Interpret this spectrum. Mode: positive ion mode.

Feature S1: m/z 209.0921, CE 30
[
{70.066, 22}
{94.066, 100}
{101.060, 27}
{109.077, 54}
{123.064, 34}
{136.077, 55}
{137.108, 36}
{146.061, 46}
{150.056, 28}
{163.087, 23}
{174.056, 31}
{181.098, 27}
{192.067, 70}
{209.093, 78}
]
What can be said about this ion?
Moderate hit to Kynurenine, Nc1ccccc1C(=O)CC(N)C(=O)O; C10H12N2O3 as [M+H]+. The formula is firmer than the structure. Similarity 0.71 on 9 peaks.
Peaks:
- 209.093 precursor
- 192.067 C10H10NO3+ loss of NH3
- 174.056 C10H8NO2+ loss of H2O + NH3
- 163.087 C9H11N2O+ loss of CH2O2
- 150.056 C8H8NO2+ loss of C2H5NO
- 146.061 C9H8NO+ loss of CH5NO2
- 136.077 C8H10NO+ loss of C2H3NO2
- 94.066 C6H8N+

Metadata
Instrument: Thermo Orbitrap Exploris 480
Sample metadata: extract: 50% methanol, C18 solid phase extraction; clinical group: healthy control; material: feces; sample source: Fecal sample; chromatography: Reversed phase; CORTECS UPLC T3 (50 x 2.1mm, 1.6um)
Study: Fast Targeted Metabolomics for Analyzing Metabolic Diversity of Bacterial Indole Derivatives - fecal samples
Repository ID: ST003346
